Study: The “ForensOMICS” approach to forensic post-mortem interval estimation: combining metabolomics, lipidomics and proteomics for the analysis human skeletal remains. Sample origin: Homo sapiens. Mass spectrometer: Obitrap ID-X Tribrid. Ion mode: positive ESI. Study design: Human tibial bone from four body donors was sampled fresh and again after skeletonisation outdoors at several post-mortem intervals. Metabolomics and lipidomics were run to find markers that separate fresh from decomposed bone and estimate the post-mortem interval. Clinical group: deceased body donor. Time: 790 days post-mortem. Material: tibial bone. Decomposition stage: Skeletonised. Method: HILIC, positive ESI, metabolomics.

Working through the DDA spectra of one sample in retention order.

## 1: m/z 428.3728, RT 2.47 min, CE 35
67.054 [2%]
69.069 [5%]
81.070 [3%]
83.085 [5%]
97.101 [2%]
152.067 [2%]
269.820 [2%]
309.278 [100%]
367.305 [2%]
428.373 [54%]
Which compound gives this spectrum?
Ion formula C25H50NO4+; adduct and structure open. (p = 1.00).
Annotated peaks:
69.069 C5H9+
83.085 C6H11+
309.278 C20H37O2+ loss of C5H13NO2
428.373 precursor

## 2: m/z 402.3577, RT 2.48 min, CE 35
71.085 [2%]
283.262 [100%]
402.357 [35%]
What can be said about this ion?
Ion formula C23H48NO4+; adduct and structure open. (p = 0.99).
Annotated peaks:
283.262 C18H35O2+ loss of C5H13NO2
402.357 precursor
Chance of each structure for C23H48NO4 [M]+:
2-hexadecanoyloxyethyl-bis(2-hydroxyethyl)-methylazanium, CCCCCCCCCCCCCCCC(=O)OCC[N+](C)(CCO)CCO (37%)
something else (63%)

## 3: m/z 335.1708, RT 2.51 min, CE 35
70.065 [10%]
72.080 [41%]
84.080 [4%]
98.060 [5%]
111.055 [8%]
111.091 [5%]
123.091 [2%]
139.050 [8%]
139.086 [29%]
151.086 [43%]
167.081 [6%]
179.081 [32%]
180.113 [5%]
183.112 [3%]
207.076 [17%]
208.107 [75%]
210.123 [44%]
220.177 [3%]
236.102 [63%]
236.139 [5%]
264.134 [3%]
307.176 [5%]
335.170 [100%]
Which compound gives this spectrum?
Likely formula C16H22N4O4 ([M+H]+, ion C16H23N4O4+). (p = 0.94).
Annotated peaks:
70.065 C4H8N+
72.080 C4H10N+
84.080 C5H10N+
98.060 C5H8NO+
111.055 C5H7N2O+
111.091 C6H11N2+
139.050 C6H7N2O2+ loss of C10H16N2O2
139.086 C7H11N2O+ loss of C9H12N2O3
151.086 C8H11N2O+ loss of C8H12N2O3
167.081 C8H11N2O2+ loss of C8H12N2O2
179.081 C9H11N2O2+ loss of C7H12N2O2
180.113 C9H14N3O+ loss of C7H9NO3
207.076 C10H11N2O3+ loss of C6H12N2O
208.107 C10H14N3O2+ loss of C6H9NO2
210.123 C10H16N3O2+ loss of C6H7NO2
236.102 C11H14N3O3+ loss of C5H9NO
236.139 C12H18N3O2+ loss of C4H5NO2
307.176 C15H23N4O3+ loss of CO
335.170 precursor

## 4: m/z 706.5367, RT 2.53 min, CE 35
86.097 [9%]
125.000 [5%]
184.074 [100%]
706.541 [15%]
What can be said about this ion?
PC 30:0, C38H76NO8P, [M+H]+; phosphatidylcholine by its class-specific fragments.
Annotated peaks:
86.097 C5H12N+
125.000 C2H6O4P+
184.074 C12H10NO+
706.541 precursor

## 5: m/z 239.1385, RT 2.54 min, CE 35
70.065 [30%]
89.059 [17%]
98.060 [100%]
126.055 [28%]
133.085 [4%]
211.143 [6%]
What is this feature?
Ion formula C12H19N2O3+; adduct and structure open. (p = 0.99).
Annotated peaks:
70.065 C4H8N+ loss of C8H11NO3
98.060 C5H8NO+ loss of C7H11NO2
126.055 C6H8NO2+ loss of C6H11NO
211.143 C11H19N2O2+ loss of CO
Chance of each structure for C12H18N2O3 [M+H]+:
O=C1CCCN1CC(=O)N1CC(O)(C2CC2)C1 (13%)
something else (87%)

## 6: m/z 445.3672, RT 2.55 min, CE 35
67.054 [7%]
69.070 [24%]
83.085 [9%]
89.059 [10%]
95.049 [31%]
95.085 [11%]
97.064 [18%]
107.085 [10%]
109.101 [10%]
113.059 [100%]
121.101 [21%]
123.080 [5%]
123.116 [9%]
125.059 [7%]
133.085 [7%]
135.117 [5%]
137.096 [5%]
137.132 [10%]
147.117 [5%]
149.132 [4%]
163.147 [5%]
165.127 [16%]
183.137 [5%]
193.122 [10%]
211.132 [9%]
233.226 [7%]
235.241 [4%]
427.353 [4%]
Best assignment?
Tentative composition C29H49O3+. (p = 0.84).
Annotated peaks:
67.054 C5H7+
69.070 C5H9+
83.085 C6H11+
95.049 C6H7O+
95.085 C7H11+
97.064 C6H9O+
107.085 C8H11+
109.101 C8H13+
113.059 C6H9O2+
121.101 C9H13+
123.080 C8H11O+
123.116 C9H15+
125.059 C7H9O2+
135.117 C10H15+
137.096 C9H13O+
137.132 C10H17+
147.117 C11H15+
149.132 C11H17+
163.147 C12H19+
165.127 C11H17O+
183.137 C11H19O2+
193.122 C12H17O2+
211.132 C12H19O3+
233.226 C17H29+
235.241 C17H31+

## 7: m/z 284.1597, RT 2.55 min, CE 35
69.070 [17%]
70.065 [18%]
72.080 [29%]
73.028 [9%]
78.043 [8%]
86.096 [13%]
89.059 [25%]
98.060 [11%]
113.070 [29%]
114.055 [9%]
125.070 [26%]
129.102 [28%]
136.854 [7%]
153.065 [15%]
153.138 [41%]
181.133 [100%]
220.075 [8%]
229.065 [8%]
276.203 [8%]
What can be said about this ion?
Ion formula C13H22N3O4+; adduct and structure open. This ion alone may not settle the call. (p = 0.97).
Annotated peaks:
69.070 C5H9+
70.065 C4H8N+
72.080 C4H10N+
73.028 C3H5O2+
86.096 C5H12N+ loss of C8H10N2O4
89.059 C4H9O2+ loss of C9H13N3O2
98.060 C5H8NO+ loss of C8H14N2O3
113.070 C5H9N2O+ loss of C8H13NO3
114.055 C5H8NO2+ loss of C8H14N2O2
125.070 C6H9N2O+ loss of C7H13NO3
129.102 C6H13N2O+ loss of C7H9NO3
153.065 C7H9N2O2+ loss of C6H13NO2
153.138 C9H17N2+ loss of C4H5NO4
181.133 C10H17N2O+ loss of C3H5NO3

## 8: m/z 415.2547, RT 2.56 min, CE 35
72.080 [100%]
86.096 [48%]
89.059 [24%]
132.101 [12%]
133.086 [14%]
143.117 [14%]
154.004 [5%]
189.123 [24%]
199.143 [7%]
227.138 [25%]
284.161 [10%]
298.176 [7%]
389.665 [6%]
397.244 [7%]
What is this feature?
Likely formula C19H34N4O6 ([M+H]+, ion C19H35N4O6+). (p = 0.94).
Annotated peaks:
72.080 C4H10N+
86.096 C5H12N+
89.059 C4H9O2+
132.101 C6H14NO2+
133.086 C6H13O3+
143.117 C7H15N2O+
189.123 C8H17N2O3+
199.143 C10H19N2O2+
227.138 C11H19N2O3+ loss of C8H16N2O3
298.176 C14H24N3O4+ loss of C5H11NO2

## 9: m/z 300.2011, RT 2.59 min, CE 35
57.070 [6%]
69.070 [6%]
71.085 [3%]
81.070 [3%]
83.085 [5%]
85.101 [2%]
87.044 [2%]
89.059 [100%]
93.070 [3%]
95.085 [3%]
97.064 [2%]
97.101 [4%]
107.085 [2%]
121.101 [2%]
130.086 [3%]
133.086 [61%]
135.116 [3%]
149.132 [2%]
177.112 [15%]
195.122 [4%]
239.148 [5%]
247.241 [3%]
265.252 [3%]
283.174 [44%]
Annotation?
[M+NH4]+ of C12H26O7: Hexaethylene glycol, OCCOCCOCCOCCOCCOCCO. Likely class: Organooxygen compounds. (p = 0.92).
Annotated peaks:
57.070 C4H9+
69.070 C5H9+
83.085 C6H11+
89.059 C4H9O2+ (*CCOCCO)
133.086 C6H13O3+ (*CCOCCOCCO)
195.122 C8H19O5+ (*OCCOCCOCCOCCO)
239.148 C10H23O6+ (*OCCOCCOCCOCCOCCO)
283.174 C12H27O7+ loss of NH3
Chance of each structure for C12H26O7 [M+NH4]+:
Hexaethylene glycol, OCCOCCOCCOCCOCCOCCO (92%)
something else (8%)

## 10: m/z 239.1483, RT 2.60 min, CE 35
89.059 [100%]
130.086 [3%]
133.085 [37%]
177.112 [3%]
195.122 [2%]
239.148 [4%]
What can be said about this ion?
Ion formula C10H23O6+; adduct and structure open. Likely class: Organooxygen compounds. (p = 1.00).
Annotated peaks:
89.059 C4H9O2+ loss of C6H14O4
133.085 C6H13O3+ loss of C4H10O3
239.148 precursor

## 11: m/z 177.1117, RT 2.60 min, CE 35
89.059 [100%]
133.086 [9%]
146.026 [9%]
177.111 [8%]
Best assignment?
Ion formula C8H17O4+; adduct and structure open. (p = 1.00).
Annotated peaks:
89.059 C4H9O2+ loss of C4H8O2
133.086 C6H13O3+ loss of C2H4O
177.111 precursor

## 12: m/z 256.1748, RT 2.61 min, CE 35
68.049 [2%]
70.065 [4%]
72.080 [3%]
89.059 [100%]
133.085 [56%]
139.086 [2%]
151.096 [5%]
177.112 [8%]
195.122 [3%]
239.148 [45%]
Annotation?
[M+NH4]+ of C10H22O6: pentaethylene glycol, OCCOCCOCCOCCOCCO. Likely class: Organooxygen compounds. (p = 0.91).
Annotated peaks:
89.059 C4H9O2+ (*CCOCCO)
133.085 C6H13O3+ (*CCOCCOCCO)
151.096 C6H15O4+ (*OCCOCCOCCO)
177.112 C8H17O4+ (*CCOCCOCCOCCO)
239.148 C10H23O6+ loss of NH3
Chance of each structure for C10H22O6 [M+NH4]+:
pentaethylene glycol, OCCOCCOCCOCCOCCO (91%)
something else (9%)

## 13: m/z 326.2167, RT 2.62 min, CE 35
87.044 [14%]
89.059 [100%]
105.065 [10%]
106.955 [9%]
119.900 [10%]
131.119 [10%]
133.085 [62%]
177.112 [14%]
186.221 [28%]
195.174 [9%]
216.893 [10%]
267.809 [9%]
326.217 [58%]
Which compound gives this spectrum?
Ion formula C14H32NO7+; adduct and structure open. (p = 1.00).
Annotated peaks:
87.044 C4H7O2+
89.059 C4H9O2+
133.085 C6H13O3+ loss of C8H19NO4
177.112 C8H17O4+ loss of C6H15NO3
186.221 C12H28N+ loss of C2H4O7
195.174 C13H23O+ loss of CH9NO6
326.217 precursor

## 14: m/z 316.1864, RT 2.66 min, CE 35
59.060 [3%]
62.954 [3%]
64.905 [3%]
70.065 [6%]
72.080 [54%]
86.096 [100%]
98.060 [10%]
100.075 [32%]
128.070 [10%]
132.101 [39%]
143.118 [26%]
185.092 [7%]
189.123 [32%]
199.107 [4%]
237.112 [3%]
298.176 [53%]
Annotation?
Likely formula C14H25N3O5 ([M+H]+, ion C14H26N3O5+). Likely class: Carboxylic acids and derivatives. (p = 0.99).
Annotated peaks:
70.065 C4H8N+
72.080 C4H10N+
86.096 C5H12N+
98.060 C5H8NO+
100.075 C5H10NO+
128.070 C6H10NO2+ loss of C8H16N2O3
132.101 C6H14NO2+ loss of C8H12N2O3
143.118 C7H15N2O+ loss of C7H11NO4
185.092 C8H13N2O3+ loss of C6H13NO2
189.123 C8H17N2O3+ loss of C6H9NO2
199.107 C9H15N2O3+ loss of C5H11NO2
298.176 C14H24N3O4+ loss of H2O

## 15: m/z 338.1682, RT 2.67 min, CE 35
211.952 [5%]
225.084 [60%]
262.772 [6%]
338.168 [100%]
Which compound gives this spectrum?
Likely formula C14H25N3O5 ([M+Na]+, ion C14H25N3NaO5+). Likely class: Carboxylic acids and derivatives. This ion alone may not settle the call. (p = 0.92).
Annotated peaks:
225.084 C8H14N2NaO4+ loss of C6H11NO
338.168 precursor

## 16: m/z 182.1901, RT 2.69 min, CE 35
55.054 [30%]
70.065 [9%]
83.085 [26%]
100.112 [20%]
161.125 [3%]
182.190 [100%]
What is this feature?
Ion formula C12H24N+; adduct and structure open. (p = 1.00).
Annotated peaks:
55.054 C4H7+ loss of C8H17N
70.065 C4H8N+ loss of C8H16
83.085 C6H11+ loss of C6H13N
100.112 C6H14N+ loss of C6H10
182.190 precursor

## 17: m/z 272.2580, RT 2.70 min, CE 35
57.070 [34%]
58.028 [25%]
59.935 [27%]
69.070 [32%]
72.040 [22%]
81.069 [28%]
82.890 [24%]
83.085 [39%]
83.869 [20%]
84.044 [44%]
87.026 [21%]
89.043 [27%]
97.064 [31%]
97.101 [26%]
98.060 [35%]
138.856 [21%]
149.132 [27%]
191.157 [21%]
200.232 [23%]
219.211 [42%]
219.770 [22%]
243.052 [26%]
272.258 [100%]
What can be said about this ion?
Ion formula C16H34NO2+; adduct and structure open. (p = 0.96).
Annotated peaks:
57.070 C4H9+
58.028 C2H4NO+
69.070 C5H9+
81.069 C6H9+ loss of C10H25NO2
83.085 C6H11+ loss of C10H23NO2
84.044 C4H6NO+ loss of C12H28O
97.064 C6H9O+ loss of C10H25NO
97.101 C7H13+ loss of C9H21NO2
98.060 C5H8NO+ loss of C11H26O
149.132 C11H17+ loss of C5H17NO2
219.211 C16H27+ loss of 2 H2O + NH3
272.258 precursor

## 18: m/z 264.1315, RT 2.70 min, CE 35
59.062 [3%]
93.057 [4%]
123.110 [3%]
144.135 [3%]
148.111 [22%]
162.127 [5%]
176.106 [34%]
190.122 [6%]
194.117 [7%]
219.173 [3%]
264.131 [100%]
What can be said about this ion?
Ion formula C11H19N3NaO3+; adduct and structure open. Likely class: Carboxylic acids and derivatives. This ion alone may not settle the call. (p = 0.98).
Annotated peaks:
93.057 C6H7N+•
148.111 C10H14N+ loss of CH5N2NaO3
176.106 C11H14NO+ loss of H5N2NaO2
194.117 C11H16NO2+ loss of H3N2NaO
264.131 precursor

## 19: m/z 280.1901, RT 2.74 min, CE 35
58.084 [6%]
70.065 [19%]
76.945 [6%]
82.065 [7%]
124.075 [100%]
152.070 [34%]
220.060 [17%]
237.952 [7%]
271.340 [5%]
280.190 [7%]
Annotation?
Ion formula C16H26NO3+; adduct and structure open. (p = 0.96).
Annotated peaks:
70.065 C4H8N+
82.065 C5H8N+ loss of C11H18O3
124.075 C7H10NO+ loss of C9H16O2
152.070 C8H10NO2+ loss of C8H16O
280.190 precursor

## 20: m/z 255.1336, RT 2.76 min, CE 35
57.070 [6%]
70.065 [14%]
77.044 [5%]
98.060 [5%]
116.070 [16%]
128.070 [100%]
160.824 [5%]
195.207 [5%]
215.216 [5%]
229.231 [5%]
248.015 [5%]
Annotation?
Ion formula C12H19N2O4+; adduct and structure open. (p = 0.99).
Annotated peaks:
57.070 C4H9+ loss of C8H10N2O4
70.065 C4H8N+ loss of C8H11NO4
98.060 C5H8NO+ loss of C7H11NO3
116.070 C5H10NO2+ loss of C7H9NO2
128.070 C6H10NO2+ loss of C6H9NO2

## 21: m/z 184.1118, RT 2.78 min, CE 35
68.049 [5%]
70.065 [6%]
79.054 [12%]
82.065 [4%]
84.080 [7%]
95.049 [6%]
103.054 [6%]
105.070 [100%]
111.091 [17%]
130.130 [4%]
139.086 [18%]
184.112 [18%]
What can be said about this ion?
Likely formula C13H14N ([M]+, ion C13H14N+). (p = 0.96).
Annotated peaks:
68.049 C4H6N+ loss of C9H8
70.065 C4H8N+ loss of C9H6
79.054 C6H7+ loss of C7H7N
82.065 C5H8N+ loss of C8H6
84.080 C5H10N+ loss of C8H4
103.054 C8H7+ loss of C5H7N
105.070 C8H9+ loss of C5H5N
184.112 precursor
Chance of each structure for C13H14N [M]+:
1-[(3-methylphenyl)methyl]pyridin-1-ium, Cc1cccc(C[n+]2ccccc2)c1 (10%)
1-(2-phenylethyl)pyridin-1-ium, c1ccc(CC[n+]2ccccc2)cc1 (3%)
something else (87%)

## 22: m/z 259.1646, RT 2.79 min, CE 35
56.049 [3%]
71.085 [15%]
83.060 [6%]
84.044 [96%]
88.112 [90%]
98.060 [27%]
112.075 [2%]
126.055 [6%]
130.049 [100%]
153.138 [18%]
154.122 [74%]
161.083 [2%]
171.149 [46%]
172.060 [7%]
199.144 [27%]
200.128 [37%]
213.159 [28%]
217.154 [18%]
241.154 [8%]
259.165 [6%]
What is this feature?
Likely formula C12H22N2O4 ([M+H]+, ion C12H23N2O4+). Likely class: Carboxylic acids and derivatives. (p = 0.99).
Annotated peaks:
71.085 C5H11+ loss of C7H12N2O4
83.060 C4H7N2+ loss of C8H16O4
84.044 C4H6NO+ loss of C8H17NO3
88.112 C5H14N+ loss of C7H9NO4
98.060 C5H8NO+ loss of C7H15NO3
126.055 C6H8NO2+ loss of C6H15NO2
130.049 C5H8NO3+ loss of C7H15NO
153.138 C9H17N2+ loss of C3H6O4
154.122 C9H16NO+ loss of C3H7NO3
171.149 C9H19N2O+ loss of C3H4O3
172.060 C7H10NO4+ loss of C5H13N
199.144 C10H19N2O2+ loss of C2H4O2
200.128 C10H18NO3+ loss of C2H5NO
213.159 C11H21N2O2+ loss of CH2O2
217.154 C10H21N2O3+ loss of C2H2O
241.154 C12H21N2O3+ loss of H2O
259.165 precursor
Chance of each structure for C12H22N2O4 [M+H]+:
CCCCCNC(=O)CCC(NC(C)=O)C(=O)O (in silico) (9%)
CC(=O)NC(CCC(=O)NCCC(C)C)C(=O)O (in silico) (4%)
something else (87%)
